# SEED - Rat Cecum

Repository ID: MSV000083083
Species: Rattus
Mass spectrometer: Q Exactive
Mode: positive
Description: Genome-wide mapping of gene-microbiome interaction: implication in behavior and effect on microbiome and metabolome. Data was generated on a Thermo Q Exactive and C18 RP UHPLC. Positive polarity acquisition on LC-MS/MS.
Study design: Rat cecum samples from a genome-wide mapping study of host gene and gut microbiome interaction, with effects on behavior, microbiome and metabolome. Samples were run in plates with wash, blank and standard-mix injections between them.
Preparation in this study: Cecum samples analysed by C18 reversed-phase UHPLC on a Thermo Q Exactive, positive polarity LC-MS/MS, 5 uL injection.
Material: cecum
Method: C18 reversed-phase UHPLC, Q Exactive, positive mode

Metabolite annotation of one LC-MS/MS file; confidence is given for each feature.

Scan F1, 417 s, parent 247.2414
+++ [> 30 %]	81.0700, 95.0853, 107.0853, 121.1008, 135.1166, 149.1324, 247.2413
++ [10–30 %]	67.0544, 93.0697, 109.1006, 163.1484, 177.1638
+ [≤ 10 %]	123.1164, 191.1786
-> The ion is C18H31+.
Annotated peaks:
  247.2413 = C18H31+ precursor
  191.1786 = C14H23+
  177.1638 = C13H21+
  163.1484 = C12H19+
  149.1324 = C11H17+
  135.1166 = C10H15+
  123.1164 = C9H15+
  121.1008 = C9H13+
  109.1006 = C8H13+
  107.0853 = C8H11+
  95.0853 = C7H11+
  93.0697 = C7H9+
  81.0700 = C6H9+
  67.0544 = C5H7+

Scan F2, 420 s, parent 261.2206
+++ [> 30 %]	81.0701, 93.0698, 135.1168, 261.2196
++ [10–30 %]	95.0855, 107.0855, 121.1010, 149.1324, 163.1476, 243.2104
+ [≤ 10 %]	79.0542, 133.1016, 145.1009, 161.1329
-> The ion is C18H29O+. Class: Fatty Acyls.
Annotated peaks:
  261.2196 = C18H29O+ precursor
  243.2104 = C18H27+
  163.1476 = C12H19+
  161.1329 = C12H17+
  149.1324 = C11H17+
  145.1009 = C11H13+
  135.1168 = C10H15+
  133.1016 = C10H13+
  121.1010 = C9H13+
  107.0855 = C8H11+
  95.0855 = C7H11+
  93.0698 = C7H9+
  81.0701 = C6H9+
  79.0542 = C6H7+

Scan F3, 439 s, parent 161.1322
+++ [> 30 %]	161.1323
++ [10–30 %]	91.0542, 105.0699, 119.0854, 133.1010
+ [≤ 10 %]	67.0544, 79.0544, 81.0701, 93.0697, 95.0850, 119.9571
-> The ion is C12H17+.
Annotated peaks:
  161.1323 = C12H17+ precursor
  133.1010 = C10H13+
  119.0854 = C9H11+
  105.0699 = C8H9+
  95.0850 = C7H11+
  93.0697 = C7H9+
  91.0542 = C7H7+
  81.0701 = C6H9+
  79.0544 = C6H7+
  67.0544 = C5H7+

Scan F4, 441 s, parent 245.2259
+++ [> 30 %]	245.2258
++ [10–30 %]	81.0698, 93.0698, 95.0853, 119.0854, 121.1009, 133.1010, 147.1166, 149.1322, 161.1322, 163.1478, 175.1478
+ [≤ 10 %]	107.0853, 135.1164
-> The ion is C18H29+.
Annotated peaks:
  245.2258 = C18H29+ precursor
  175.1478 = C13H19+
  163.1478 = C12H19+
  161.1322 = C12H17+
  149.1322 = C11H17+
  147.1166 = C11H15+
  135.1164 = C10H15+
  133.1010 = C10H13+
  121.1009 = C9H13+
  119.0854 = C9H11+
  107.0853 = C8H11+
  95.0853 = C7H11+
  93.0698 = C7H9+
  81.0698 = C6H9+

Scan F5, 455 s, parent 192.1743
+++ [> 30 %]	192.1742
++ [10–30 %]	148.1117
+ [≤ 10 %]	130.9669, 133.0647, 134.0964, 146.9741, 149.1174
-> The ion is C13H22N+.
Annotated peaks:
  192.1742 = C13H22N+ precursor
  148.1117 = C10H14N+
  134.0964 = C9H12N+
